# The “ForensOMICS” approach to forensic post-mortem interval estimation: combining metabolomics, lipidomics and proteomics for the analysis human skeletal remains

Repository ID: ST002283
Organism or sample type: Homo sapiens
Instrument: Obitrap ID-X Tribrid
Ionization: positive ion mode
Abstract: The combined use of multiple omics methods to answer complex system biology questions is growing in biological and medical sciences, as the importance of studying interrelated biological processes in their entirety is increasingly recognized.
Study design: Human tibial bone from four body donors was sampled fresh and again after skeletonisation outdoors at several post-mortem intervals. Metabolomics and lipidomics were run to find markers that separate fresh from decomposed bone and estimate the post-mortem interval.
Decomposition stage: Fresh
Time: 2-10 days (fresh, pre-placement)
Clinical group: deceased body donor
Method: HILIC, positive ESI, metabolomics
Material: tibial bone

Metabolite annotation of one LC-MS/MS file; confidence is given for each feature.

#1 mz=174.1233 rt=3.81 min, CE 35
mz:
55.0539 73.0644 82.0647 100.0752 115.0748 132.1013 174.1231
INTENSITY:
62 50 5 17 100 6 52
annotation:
[C4H7+] [C4H9O+] [C5H8N+] [C5H10NO+] [C6H11O2+] [C6H14NO2+] [C7H16N3O2+ (precursor)]
Assignment: Ion C7H16N3O2+, likely [M+H]+ of C7H15N3O2; structure open.

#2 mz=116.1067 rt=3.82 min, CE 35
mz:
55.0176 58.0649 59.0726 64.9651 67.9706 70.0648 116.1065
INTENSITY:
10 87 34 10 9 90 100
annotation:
[C3H3O+] [C3H8N+] - - - [C4H8N+] [C6H14NO+ (precursor)]
Assignment: The ion is C6H14NO+.
Ranked candidates for C6H14NO [M]+: Acetonyltrimethylammonium, CC(=O)C[N+](C)(C)C, p=0.36; 2-methoxyethenyl(trimethyl)azanium, COC=C[N+](C)(C)C, p=0.04; trimethyl(prop-2-enoxy)azanium, C=CCO[N+](C)(C)C, p=0.03; other, p=0.57

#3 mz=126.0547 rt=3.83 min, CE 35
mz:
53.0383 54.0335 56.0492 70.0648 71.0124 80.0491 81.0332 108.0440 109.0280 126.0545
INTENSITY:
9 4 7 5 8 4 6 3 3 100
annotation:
[C4H5+] [C3H4N+] [C3H6N+] [C4H8N+] [C3H3O2+] [C5H6N+] [C5H5O+] [C6H6NO+] [C6H5O2+] [C6H8NO2+ (precursor)]
Assignment: The ion is C6H8NO2+.

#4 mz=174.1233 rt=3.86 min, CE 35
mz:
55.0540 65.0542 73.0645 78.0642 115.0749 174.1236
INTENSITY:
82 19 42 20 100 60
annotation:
[C4H7+] - [C4H9O+] - [C6H11O2+] [C7H16N3O2+ (precursor)]
Assignment: The ion is C7H16N3O2+.

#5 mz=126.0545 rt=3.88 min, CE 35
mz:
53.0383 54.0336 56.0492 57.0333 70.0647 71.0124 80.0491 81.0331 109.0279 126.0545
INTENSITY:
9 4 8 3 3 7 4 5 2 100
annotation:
[C4H5+] [C3H4N+] [C3H6N+] [C3H5O+] [C4H8N+] [C3H3O2+] [C5H6N+] [C5H5O+] [C6H5O2+] [C6H8NO2+ (precursor)]
Assignment: The ion is C6H8NO2+.

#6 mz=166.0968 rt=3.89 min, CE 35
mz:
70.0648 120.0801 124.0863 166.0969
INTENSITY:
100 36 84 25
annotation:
[C4H8N+] - [C6H10N3+] [C8H12N3O+ (precursor)]
Assignment: Ion C8H12N3O+, likely [M+H]+ of C8H11N3O; structure open.

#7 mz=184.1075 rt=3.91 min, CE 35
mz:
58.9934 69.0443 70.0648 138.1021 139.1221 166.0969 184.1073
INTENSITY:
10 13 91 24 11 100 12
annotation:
- [C3H5N2+] [C4H8N+] [C7H12N3+] - [C8H12N3O+] [C8H14N3O2+ (precursor)]
Assignment: The ion is C8H14N3O2+.

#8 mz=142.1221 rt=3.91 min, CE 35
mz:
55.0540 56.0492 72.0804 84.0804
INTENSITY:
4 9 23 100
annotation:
[C4H7+] [C3H6N+] [C4H10N+] [C5H10N+]
Assignment: The ion is C8H16NO+.

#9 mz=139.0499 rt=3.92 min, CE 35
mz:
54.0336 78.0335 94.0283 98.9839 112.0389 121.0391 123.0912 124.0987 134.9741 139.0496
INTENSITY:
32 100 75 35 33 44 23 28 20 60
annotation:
[C3H4N+] [C5H4N+] [C5H4NO+] - [C5H6NO2+] [C6H5N2O+] - - - [C6H7N2O2+ (precursor)]
Assignment: Ion C6H7N2O2+, likely [M+H]+ of C6H6N2O2; structure open.
Ranked candidates for C6H6N2O2 [M+H]+: 6-oxo-1H-pyridine-3-carboxamide, NC(=O)c1ccc(=O)[nH]c1, p=0.21; 6-amino-4-oxo-1H-pyridine-3-carbaldehyde, Nc1cc(=O)c(C=O)c[nH]1, p=0.04; 5H-1,3-diazepine-6-carboxylic acid, O=C(O)C1=CN=CN=CC1, p=0.04; other, p=0.71

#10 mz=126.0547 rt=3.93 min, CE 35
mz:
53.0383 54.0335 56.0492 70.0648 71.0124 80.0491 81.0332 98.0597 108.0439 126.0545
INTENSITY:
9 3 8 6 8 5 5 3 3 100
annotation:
[C4H5+] [C3H4N+] [C3H6N+] [C4H8N+] [C3H3O2+] [C5H6N+] [C5H5O+] [C5H8NO+] [C6H6NO+] [C6H8NO2+ (precursor)]
Assignment: The ion is C6H8NO2+.

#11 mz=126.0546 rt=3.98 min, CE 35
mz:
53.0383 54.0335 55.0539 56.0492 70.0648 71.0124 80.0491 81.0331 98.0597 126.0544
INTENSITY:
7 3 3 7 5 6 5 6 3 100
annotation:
[C4H5+] [C3H4N+] [C4H7+] [C3H6N+] [C4H8N+] [C3H3O2+] [C5H6N+] [C5H5O+] [C5H8NO+] [C6H8NO2+ (precursor)]
Assignment: The ion is C6H8NO2+.

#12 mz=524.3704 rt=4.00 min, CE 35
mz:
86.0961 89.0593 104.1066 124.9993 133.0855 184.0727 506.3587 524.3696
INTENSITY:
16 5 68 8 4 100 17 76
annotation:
[C5H12N+] - [C5H14NO+] [C2H6O4P+] - [C5H15NO4P+] [C26H53NO6P+] [C26H55NO7P+ (precursor)]
Assignment: LPC 18:0, C26H54NO7P, [M+H]+; lysophosphatidylcholine by its class-specific fragments.

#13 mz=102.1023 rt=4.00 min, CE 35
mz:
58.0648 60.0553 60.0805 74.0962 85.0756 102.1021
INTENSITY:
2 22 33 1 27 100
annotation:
[C3H8N+] - [C3H10N+] - [C4H9N2+] [C4H12N3+ (precursor)]
Assignment: The ion is C4H12N3+. Class: Organonitrogen compounds.

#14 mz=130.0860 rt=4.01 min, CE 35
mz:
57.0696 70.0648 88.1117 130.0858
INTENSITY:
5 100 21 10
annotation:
[C4H9+] [C4H8N+] - [C6H12NO2+ (precursor)]
Assignment: The ion is C6H12NO2+.
Ranked candidates for C6H11NO2 [M+H]+: O=C(O)CC1CCCN1, p=0.11; other, p=0.89

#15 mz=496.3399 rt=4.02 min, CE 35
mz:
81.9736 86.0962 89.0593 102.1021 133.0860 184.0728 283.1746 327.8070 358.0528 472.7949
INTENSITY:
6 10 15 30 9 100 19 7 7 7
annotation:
- [C5H12N+] - - - [C5H15NO4P+] - - - -
Assignment: The ion is C24H51NO7P+. Class: Glycerophospholipids.

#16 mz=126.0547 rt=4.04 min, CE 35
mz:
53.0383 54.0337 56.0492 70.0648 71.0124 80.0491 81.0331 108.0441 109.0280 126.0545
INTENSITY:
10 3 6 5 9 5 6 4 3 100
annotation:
[C4H5+] [C3H4N+] [C3H6N+] [C4H8N+] [C3H3O2+] [C5H6N+] [C5H5O+] [C6H6NO+] [C6H5O2+] [C6H8NO2+ (precursor)]
Assignment: The ion is C6H8NO2+.

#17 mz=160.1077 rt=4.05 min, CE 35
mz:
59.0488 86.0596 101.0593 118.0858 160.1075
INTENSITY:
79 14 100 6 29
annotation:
[C3H7O+] [C4H8NO+] [C5H9O2+] [C5H12NO2+] [C6H14N3O2+ (precursor)]
Assignment: Ion C6H14N3O2+, likely [M+H]+ of C6H13N3O2; structure open. Class: Carboxylic acids and derivatives.
Ranked candidates for C6H13N3O2 [M+H]+: Guanidinobutyric acid methyl ester, COC(=O)CCCNC(=N)N, p=0.49; other, p=0.51

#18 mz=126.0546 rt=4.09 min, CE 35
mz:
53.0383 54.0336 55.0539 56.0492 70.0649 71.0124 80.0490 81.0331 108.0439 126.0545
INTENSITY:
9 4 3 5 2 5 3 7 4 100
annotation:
[C4H5+] [C3H4N+] [C4H7+] [C3H6N+] [C4H8N+] [C3H3O2+] [C5H6N+] [C5H5O+] [C6H6NO+] [C6H8NO2+ (precursor)]
Assignment: The ion is C6H8NO2+.

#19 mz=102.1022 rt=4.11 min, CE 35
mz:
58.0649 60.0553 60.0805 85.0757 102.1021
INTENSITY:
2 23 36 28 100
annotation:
[C3H8N+] - [C3H10N+] [C4H9N2+] [C4H12N3+ (precursor)]
Assignment: The ion is C4H12N3+. Class: Organonitrogen compounds.

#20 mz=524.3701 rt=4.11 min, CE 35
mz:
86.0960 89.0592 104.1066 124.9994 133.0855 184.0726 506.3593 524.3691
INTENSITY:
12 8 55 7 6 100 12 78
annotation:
[C5H12N+] - [C5H14NO+] [C2H6O4P+] - [C5H15NO4P+] [C26H53NO6P+] [C26H55NO7P+ (precursor)]
Assignment: Level 3: LPC 18:0 | C26H54NO7P | [M+H]+.

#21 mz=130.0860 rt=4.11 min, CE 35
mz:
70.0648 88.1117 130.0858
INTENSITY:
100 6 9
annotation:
[C4H8N+] - [C6H12NO2+ (precursor)]
Assignment: The ion is C6H12NO2+.
Ranked candidates for C6H11NO2 [M+H]+: O=C(O)CC1CCCN1, p=0.16; Methyl D-prolinate, COC(=O)C1CCCN1, p=0.06; other, p=0.78

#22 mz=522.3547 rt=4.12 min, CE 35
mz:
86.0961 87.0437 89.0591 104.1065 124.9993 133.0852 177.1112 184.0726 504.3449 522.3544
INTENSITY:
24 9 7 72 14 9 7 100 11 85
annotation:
[C5H12N+] [C4H7O2+] - [C5H14NO+] [C2H6O4P+] - - [C5H15NO4P+] [C26H51NO6P+] [C26H53NO7P+ (precursor)]
Assignment: The ion is C26H53NO7P+. Class: Glycerophospholipids.

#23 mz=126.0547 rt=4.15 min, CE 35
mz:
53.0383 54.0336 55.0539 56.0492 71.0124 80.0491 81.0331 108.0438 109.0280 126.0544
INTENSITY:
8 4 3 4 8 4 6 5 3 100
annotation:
[C4H5+] [C3H4N+] [C4H7+] [C3H6N+] [C3H3O2+] [C5H6N+] [C5H5O+] [C6H6NO+] [C6H5O2+] [C6H8NO2+ (precursor)]
Assignment: The ion is C6H8NO2+.

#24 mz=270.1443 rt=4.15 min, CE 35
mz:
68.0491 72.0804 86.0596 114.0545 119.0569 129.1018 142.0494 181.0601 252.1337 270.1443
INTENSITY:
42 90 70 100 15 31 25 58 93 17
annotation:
[C4H6N+] [C4H10N+] [C4H8NO+] [C5H8NO2+] - [C6H13N2O+] [C6H8NO3+] [C8H9N2O3+] [C12H18N3O3+] [C12H20N3O4+ (precursor)]
Assignment: Ion C12H20N3O4+, likely [M+H]+ of C12H19N3O4; structure open. Class: Carboxylic acids and derivatives.

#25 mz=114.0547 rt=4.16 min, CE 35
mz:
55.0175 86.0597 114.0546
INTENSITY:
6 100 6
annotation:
[C3H3O+] [C4H8NO+] [C5H8NO2+ (precursor)]
Assignment: The ion is C5H8NO2+.
Ranked candidates: 5-aminolevulinic acid, NCC(=O)CCC(=O)O as [M+H-H2O]+, p=0.22; N=C1CCCC(=O)O1 as [M+H]+ (in silico), p=0.08; Glutarimide, O=C1CCCC(=O)N1 as [M+H]+, p=0.07; other, p=0.63

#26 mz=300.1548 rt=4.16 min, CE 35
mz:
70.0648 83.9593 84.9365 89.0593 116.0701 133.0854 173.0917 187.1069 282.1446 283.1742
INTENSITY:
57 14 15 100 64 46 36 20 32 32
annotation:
[C4H8N+] - - [C4H9O2+] [C5H10NO2+] [C6H13O3+] [C7H13N2O3+] [C8H15N2O3+] [C13H20N3O4+] -
Assignment: Ion C13H22N3O5+, likely [M+H]+ of C13H21N3O5; structure open. Class: Carboxylic acids and derivatives.
Ranked candidates for C13H21N3O5 [M+H]+: CC(C)C(NC=O)C(=O)NCC(=O)N1CCCC1C(=O)O (in silico), p=0.17; other, p=0.83

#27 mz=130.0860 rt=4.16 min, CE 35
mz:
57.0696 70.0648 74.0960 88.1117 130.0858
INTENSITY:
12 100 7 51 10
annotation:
[C4H9+] [C4H8N+] [C4H12N+] - [C6H12NO2+ (precursor)]
Assignment: Ion C6H12NO2+, likely [M+H]+ of C6H11NO2; structure open.

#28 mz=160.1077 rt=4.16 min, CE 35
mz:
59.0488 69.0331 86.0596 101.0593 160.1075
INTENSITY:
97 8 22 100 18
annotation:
[C3H7O+] [C4H5O+] [C4H8NO+] [C5H9O2+] [C6H14N3O2+ (precursor)]
Assignment: Ion C6H14N3O2+, likely [M+H]+ of C6H13N3O2; structure open. Class: Carboxylic acids and derivatives.
Ranked candidates for C6H13N3O2 [M+H]+: Guanidinobutyric acid methyl ester, COC(=O)CCCNC(=N)N, p=0.49; other, p=0.51

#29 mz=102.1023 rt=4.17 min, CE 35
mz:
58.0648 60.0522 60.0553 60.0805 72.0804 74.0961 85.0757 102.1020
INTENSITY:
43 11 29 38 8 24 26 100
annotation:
[C3H8N+] - - [C3H10N+] - - [C4H9N2+] [C4H12N3+ (precursor)]
Assignment: Ion C4H12N3+, likely [M+H]+ of C4H11N3; structure open. Class: Organonitrogen compounds.
Ranked candidates for C4H11N3 [M+H]+: 2-propylguanidine, CCCN=C(N)N, p=0.29; other, p=0.71

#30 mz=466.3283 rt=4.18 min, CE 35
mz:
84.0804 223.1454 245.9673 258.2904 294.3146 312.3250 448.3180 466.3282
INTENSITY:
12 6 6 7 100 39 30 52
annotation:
[C5H10N+] [C10H24O3P+] - - [C20H40N+] [C20H42NO+] [C23H47NO5P+] [C23H49NO6P+ (precursor)]
Assignment: Ion C23H49NO6P+, likely [M+H]+ of C23H48NO6P; structure open. Class: Glycerophospholipids.

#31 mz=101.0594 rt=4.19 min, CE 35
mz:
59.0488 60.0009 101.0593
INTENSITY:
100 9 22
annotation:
[C3H7O+] - [C5H9O2+ (precursor)]
Assignment: The ion is C5H9O2+. May be an in-source fragment.

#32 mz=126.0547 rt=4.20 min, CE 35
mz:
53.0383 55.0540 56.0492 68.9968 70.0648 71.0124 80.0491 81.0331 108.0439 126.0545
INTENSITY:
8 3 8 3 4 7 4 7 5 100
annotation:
[C4H5+] [C4H7+] [C3H6N+] [C3HO2+] [C4H8N+] [C3H3O2+] [C5H6N+] [C5H5O+] [C6H6NO+] [C6H8NO2+ (precursor)]
Assignment: Ion C6H8NO2+, likely [M+H]+ of C6H7NO2; structure open.
Ranked candidates for C6H7NO2 [M+H]+: 2-methyl-4H-1,4-oxazepin-5-one, CC1=CNC(=O)C=CO1, p=0.06; Cc1occc(=O)c1N (in silico), p=0.04; Cc1c(N)occc1=O (in silico), p=0.03; other, p=0.87

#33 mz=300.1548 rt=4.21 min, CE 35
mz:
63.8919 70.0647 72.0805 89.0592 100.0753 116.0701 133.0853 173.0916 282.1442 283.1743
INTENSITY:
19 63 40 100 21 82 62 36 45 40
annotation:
- [C4H8N+] [C4H10N+] [C4H9O2+] [C5H10NO+] [C5H10NO2+] [C6H13O3+] [C7H13N2O3+] [C13H20N3O4+] -
Assignment: Ion C13H22N3O5+, likely [M+H]+ of C13H21N3O5; structure open. Class: Carboxylic acids and derivatives.
Ranked candidates for C13H21N3O5 [M+H]+: CC(C)C(NC=O)C(=O)NCC(=O)N1CCCC1C(=O)O (in silico), p=0.17; other, p=0.83

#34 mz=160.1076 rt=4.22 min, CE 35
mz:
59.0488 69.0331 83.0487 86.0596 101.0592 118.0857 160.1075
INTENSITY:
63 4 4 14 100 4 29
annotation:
[C3H7O+] [C4H5O+] [C5H7O+] [C4H8NO+] [C5H9O2+] [C5H12NO2+] [C6H14N3O2+ (precursor)]
Assignment: Ion C6H14N3O2+, likely [M+H]+ of C6H13N3O2; structure open. Class: Carboxylic acids and derivatives.
Ranked candidates for C6H13N3O2 [M+H]+: Guanidinobutyric acid methyl ester, COC(=O)CCCNC(=N)N, p=0.49; other, p=0.51

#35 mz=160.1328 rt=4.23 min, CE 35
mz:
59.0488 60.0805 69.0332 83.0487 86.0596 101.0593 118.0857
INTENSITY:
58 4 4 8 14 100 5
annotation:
[C3H7O+] [C3H10N+] [C4H5O+] [C5H7O+] [C4H8NO+] [C5H9O2+] [C5H12NO2+]
Assignment: The ion is C8H18NO2+.

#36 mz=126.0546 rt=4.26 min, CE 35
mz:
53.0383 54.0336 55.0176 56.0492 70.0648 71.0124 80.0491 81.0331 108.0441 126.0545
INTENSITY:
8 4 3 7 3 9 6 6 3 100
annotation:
[C4H5+] [C3H4N+] [C3H3O+] [C3H6N+] [C4H8N+] [C3H3O2+] [C5H6N+] [C5H5O+] [C6H6NO+] [C6H8NO2+ (precursor)]
Assignment: The ion is C6H8NO2+.

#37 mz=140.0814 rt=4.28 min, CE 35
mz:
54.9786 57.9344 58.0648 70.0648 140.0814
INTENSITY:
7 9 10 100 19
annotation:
- - [C3H8N+] [C4H8N+] [C6H10N3O+ (precursor)]
Assignment: The ion is C6H10N3O+.

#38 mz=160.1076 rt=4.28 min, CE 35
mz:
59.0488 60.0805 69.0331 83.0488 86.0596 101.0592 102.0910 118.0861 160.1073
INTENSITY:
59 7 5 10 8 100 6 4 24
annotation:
[C3H7O+] [C3H10N+] [C4H5O+] [C5H7O+] [C4H8NO+] [C5H9O2+] [C5H12NO+] [C5H12NO2+] [C6H14N3O2+ (precursor)]
Assignment: Ion C6H14N3O2+, likely [M+H]+ of C6H13N3O2; structure open. Class: Carboxylic acids and derivatives.
Ranked candidates for C6H13N3O2 [M+H]+: Guanidinobutyric acid methyl ester, COC(=O)CCCNC(=N)N, p=0.49; other, p=0.51
